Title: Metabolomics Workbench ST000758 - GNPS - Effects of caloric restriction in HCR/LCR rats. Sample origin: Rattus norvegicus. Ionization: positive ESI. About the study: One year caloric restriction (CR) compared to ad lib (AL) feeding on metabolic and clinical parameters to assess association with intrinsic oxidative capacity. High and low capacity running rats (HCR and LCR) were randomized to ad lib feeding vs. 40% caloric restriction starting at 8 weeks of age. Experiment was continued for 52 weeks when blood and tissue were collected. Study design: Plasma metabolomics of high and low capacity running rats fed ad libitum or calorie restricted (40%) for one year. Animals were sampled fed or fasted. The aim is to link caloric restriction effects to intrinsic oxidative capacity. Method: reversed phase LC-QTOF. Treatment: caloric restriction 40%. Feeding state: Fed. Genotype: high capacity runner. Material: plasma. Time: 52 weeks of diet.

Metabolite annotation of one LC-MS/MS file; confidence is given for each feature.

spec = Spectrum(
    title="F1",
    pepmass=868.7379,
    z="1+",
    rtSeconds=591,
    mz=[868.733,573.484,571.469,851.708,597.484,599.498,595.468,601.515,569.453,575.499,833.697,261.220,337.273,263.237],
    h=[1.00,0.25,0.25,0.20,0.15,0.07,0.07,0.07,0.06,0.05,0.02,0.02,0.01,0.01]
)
Precursor ion composition C55H98NO6+; no structure assigned.
Assigned peaks: m/z 868.733 precursor; m/z 337.273 C21H37O3+; m/z 261.220 C18H29O+

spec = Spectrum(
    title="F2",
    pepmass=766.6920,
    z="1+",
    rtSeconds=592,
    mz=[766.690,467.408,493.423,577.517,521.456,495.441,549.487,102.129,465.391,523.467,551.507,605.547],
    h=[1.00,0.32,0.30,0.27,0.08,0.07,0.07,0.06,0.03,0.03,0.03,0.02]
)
Composition C47H92NO6+; not identified further. (p = 1.00).
Assigned peaks: m/z 766.690 precursor; m/z 577.517 C37H69O4+; m/z 551.507 C35H67O4+; m/z 549.487 C35H65O4+; m/z 521.456 C33H61O4+; m/z 495.441 C31H59O4+; m/z 493.423 C31H57O4+; m/z 467.408 C29H55O4+

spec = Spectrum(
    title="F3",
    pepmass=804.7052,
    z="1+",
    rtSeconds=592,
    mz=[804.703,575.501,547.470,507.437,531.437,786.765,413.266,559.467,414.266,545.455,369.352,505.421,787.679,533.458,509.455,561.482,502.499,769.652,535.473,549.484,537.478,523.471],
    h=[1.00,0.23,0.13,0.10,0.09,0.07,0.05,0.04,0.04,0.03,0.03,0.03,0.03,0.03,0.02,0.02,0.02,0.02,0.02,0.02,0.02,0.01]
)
Level 3: TG 47:3 | C50H90O6 | [M+NH4]+. Sum composition; the individual chains are not resolved.
Assigned peaks: m/z 804.703 precursor; m/z 787.679 C50H91O6+ (loss of NH3); m/z 575.501 C37H67O4+; m/z 547.470 C35H63O4+; m/z 545.455 C35H61O4+; m/z 535.473 C34H63O4+; m/z 533.458 C34H61O4+; m/z 523.471 C33H63O4+; m/z 509.455 C32H61O4+; m/z 502.499 C34H64NO+; m/z 369.352 C27H45+

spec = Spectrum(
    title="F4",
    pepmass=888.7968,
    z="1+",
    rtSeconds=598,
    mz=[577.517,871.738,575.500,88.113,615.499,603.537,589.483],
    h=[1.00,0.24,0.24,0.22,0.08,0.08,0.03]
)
Composition C56H106NO6+; not identified further. (p = 0.91).
Assigned peaks: m/z 603.537 C39H71O4+; m/z 577.517 C37H69O4+

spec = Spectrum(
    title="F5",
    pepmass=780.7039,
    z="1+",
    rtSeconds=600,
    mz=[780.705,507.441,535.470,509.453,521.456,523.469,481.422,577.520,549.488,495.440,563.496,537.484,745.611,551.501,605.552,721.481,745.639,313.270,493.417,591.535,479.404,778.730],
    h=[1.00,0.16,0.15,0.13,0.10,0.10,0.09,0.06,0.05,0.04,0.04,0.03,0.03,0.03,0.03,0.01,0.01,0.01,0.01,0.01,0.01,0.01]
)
Composition C48H94NO6+; not identified further. (p = 1.00).
Assigned peaks: m/z 780.705 precursor; m/z 605.552 C39H73O4+; m/z 591.535 C38H71O4+; m/z 577.520 C37H69O4+; m/z 563.496 C35H65NO4+•; m/z 549.488 C35H65O4+; m/z 535.470 C34H63O4+; m/z 521.456 C33H61O4+; m/z 507.441 C32H59O4+; m/z 495.440 C31H59O4+

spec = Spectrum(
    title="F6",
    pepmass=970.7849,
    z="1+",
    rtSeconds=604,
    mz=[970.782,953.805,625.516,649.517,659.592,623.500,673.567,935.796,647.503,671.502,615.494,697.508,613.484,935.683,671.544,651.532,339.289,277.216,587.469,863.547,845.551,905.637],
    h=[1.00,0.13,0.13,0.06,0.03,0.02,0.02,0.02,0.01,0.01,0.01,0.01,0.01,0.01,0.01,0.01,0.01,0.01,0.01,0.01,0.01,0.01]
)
triacylglycerol; TG 60:11; C63H100O6; [M+NH4]+. Sum composition; the individual chains are not resolved.
Assigned peaks: m/z 970.782 precursor; m/z 673.567 C42H75NO5+•; m/z 671.544 C46H71O3+; m/z 671.502 C45H67O4+; m/z 651.532 C43H71O4+; m/z 649.517 C43H69O4+; m/z 647.503 C43H67O4+; m/z 625.516 C41H69O4+; m/z 613.484 C39H65O5+; m/z 587.469 C37H63O5+; m/z 339.289 C21H39O3+; m/z 277.216 C18H29O2+

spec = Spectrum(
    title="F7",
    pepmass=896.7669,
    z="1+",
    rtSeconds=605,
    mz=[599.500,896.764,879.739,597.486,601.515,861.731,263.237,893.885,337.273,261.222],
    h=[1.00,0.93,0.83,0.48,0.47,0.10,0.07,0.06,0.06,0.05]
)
The ion is best explained as C57H102NO6+.
Assigned peaks: m/z 896.764 precursor; m/z 861.731 C57H97O5+ (loss of H2O + NH3); m/z 597.486 C39H65O4+; m/z 337.273 C21H37O3+; m/z 263.237 C18H31O+; m/z 261.222 C18H29O+

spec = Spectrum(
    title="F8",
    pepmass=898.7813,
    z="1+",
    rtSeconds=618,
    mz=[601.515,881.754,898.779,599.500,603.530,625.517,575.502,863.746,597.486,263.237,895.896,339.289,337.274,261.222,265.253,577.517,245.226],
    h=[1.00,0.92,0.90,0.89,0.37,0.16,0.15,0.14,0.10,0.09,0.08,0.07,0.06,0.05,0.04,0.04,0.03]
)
Formula only (level 4): ion C57H104NO6+; adduct uncertain.
Assigned peaks: m/z 898.779 precursor; m/z 863.746 C57H99O5+ (loss of H2O + NH3); m/z 625.517 C41H69O4+; m/z 597.486 C39H65O4+; m/z 575.502 C37H67O4+; m/z 339.289 C21H39O3+; m/z 337.274 C21H37O3+; m/z 265.253 C18H33O+; m/z 263.237 C18H31O+; m/z 261.222 C18H29O+

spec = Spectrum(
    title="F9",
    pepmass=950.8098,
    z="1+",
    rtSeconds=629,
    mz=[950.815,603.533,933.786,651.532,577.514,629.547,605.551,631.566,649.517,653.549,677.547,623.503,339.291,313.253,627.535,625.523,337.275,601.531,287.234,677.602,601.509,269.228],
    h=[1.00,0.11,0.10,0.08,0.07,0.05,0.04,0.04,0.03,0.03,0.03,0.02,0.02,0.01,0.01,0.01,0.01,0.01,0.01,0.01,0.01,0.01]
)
Composition C61H108NO6+; not identified further. Class: Glycerolipids. (p = 1.00).
Assigned peaks: m/z 950.815 precursor; m/z 653.549 C43H73O4+; m/z 651.532 C43H71O4+; m/z 649.517 C43H69O4+; m/z 631.566 C41H75O4+; m/z 627.535 C41H71O4+; m/z 625.523 C41H69O4+; m/z 623.503 C41H67O4+; m/z 605.551 C39H73O4+; m/z 603.533 C39H71O4+; m/z 339.291 C21H39O3+; m/z 337.275 C21H37O3+; m/z 313.253 C22H33O+; m/z 269.228 C20H29+

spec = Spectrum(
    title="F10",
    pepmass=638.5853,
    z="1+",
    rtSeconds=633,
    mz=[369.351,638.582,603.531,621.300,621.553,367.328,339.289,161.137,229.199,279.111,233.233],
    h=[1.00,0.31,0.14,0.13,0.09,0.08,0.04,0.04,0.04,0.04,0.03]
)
[M+NH4]+ of CE 16:2, C43H72O2 (rule-based lipid annotation).
Assigned peaks: m/z 638.582 precursor; m/z 369.351 C27H45+

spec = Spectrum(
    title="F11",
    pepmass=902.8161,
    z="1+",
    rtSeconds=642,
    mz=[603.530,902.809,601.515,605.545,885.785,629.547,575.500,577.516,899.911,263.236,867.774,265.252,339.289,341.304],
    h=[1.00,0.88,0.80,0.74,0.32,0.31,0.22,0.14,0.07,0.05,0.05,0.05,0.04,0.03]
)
The ion is best explained as C57H108NO6+.
Assigned peaks: m/z 902.809 precursor; m/z 265.252 C18H33O+; m/z 263.236 C18H31O+

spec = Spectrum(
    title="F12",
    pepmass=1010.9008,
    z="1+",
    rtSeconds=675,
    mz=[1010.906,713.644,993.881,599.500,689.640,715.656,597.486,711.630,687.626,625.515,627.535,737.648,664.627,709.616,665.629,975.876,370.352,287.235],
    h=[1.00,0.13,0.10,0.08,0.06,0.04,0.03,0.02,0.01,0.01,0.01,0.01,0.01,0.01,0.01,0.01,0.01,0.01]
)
Likely formula C65H116O6 ([M+NH4]+, ion C65H120NO6+). (p = 0.96).
Assigned peaks: m/z 1010.906 precursor; m/z 993.881 C65H117O6+ (loss of NH3); m/z 975.876 C65H115O5+ (loss of H2O + NH3); m/z 737.648 C49H85O4+; m/z 713.644 C47H85O4+; m/z 711.630 C47H83O4+; m/z 709.616 C47H81O4+; m/z 687.626 C45H83O4+; m/z 665.629 C46H81O2+; m/z 664.627 C42H82NO4+; m/z 627.535 C41H71O4+; m/z 597.486 C39H65O4+

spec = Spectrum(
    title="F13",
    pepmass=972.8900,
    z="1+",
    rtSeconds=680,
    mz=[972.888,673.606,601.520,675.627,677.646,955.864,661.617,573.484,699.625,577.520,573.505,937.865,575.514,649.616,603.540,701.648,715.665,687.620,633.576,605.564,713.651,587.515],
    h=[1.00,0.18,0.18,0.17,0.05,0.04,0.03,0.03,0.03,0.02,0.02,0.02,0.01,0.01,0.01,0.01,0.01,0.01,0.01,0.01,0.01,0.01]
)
Precursor ion composition C62H118NO6+; no structure assigned.
Assigned peaks: m/z 972.888 precursor; m/z 937.865 C62H113O5+ (loss of H2O + NH3); m/z 715.665 C47H87O4+; m/z 713.651 C47H85O4+; m/z 701.648 C46H85O4+; m/z 677.646 C44H85O4+; m/z 675.627 C44H83O4+; m/z 673.606 C43H79NO4+•; m/z 661.617 C43H81O4+; m/z 649.616 C42H81O4+; m/z 603.540 C39H71O4+; m/z 601.520 C39H69O4+; m/z 577.520 C37H69O4+

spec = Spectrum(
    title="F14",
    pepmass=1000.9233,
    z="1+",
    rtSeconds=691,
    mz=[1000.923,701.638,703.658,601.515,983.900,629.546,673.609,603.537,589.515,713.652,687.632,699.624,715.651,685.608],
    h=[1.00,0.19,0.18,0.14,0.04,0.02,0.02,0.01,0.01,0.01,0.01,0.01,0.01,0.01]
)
Composition C64H122NO6+; not identified further. (p = 0.96).
Assigned peaks: m/z 1000.923 precursor; m/z 983.900 C64H119O6+ (loss of NH3); m/z 703.658 C46H87O4+; m/z 701.638 C45H83NO4+•; m/z 687.632 C45H83O4+; m/z 603.537 C39H71O4+

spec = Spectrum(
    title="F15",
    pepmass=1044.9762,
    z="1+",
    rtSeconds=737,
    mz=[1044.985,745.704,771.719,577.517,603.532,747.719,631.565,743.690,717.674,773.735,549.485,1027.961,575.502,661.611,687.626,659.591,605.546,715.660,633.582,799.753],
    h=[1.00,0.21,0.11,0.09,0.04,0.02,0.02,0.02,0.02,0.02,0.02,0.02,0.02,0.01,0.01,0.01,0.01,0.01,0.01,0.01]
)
Ion formula probably C67H130NO6+.
Assigned peaks: m/z 1044.985 precursor; m/z 1027.961 C67H127O6+ (loss of NH3); m/z 773.735 C51H97O4+; m/z 771.719 C51H95O4+; m/z 745.704 C49H93O4+; m/z 743.690 C49H91O4+; m/z 717.674 C47H89O4+; m/z 715.660 C47H87O4+; m/z 687.626 C45H83O4+; m/z 661.611 C43H81O4+; m/z 633.582 C41H77O4+; m/z 631.565 C41H75O4+; m/z 603.532 C39H71O4+; m/z 577.517 C37H69O4+; m/z 575.502 C37H67O4+

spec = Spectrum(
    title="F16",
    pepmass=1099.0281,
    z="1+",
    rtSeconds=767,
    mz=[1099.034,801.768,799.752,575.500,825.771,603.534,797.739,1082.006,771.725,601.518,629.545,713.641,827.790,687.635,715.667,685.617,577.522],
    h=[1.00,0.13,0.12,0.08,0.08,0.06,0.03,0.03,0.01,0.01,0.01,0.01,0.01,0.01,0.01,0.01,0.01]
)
Likely formula C71H132O6 ([M+NH4]+, ion C71H136NO6+). (p = 0.97).
Assigned peaks: m/z 1099.034 precursor; m/z 1082.006 C71H133O6+ (loss of NH3); m/z 827.790 C55H103O4+; m/z 825.771 C55H101O4+; m/z 801.768 C53H101O4+; m/z 799.752 C53H99O4+; m/z 797.739 C53H97O4+; m/z 771.725 C51H95O4+; m/z 713.641 C47H85O4+; m/z 687.635 C45H83O4+; m/z 685.617 C45H81O4+

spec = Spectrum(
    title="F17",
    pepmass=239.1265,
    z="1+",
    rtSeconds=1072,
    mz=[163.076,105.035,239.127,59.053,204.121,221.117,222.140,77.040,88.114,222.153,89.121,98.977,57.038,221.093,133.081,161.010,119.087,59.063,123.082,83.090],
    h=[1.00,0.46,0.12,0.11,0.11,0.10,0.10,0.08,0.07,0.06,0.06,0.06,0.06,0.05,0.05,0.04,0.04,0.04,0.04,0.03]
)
Likely formula C13H18O4 ([M+H]+, ion C13H19O4+). (p = 0.91).
Assigned peaks: m/z 239.127 precursor; m/z 221.117 C13H17O3+ (loss of H2O); m/z 163.076 C10H11O2+ (loss of C3H8O2); m/z 119.087 C9H11+; m/z 105.035 C7H5O+; m/z 77.040 C6H5+
Candidates for C13H18O4 [M+H]+, with the chance of each: 8% 1-(2-hydroxypropoxy)propan-2-yl benzoate, CC(O)COCC(C)OC(=O)c1ccccc1; 5% 1-(1-hydroxypropan-2-yloxy)propan-2-yl benzoate, CC(CO)OCC(C)OC(=O)c1ccccc1; 3% 2-(2-hydroxypropoxy)propyl benzoate, CC(O)COC(C)COC(=O)c1ccccc1; 3% 3-(3-hydroxypropoxy)propyl benzoate, O=C(OCCCOCCCO)c1ccccc1; 81% other
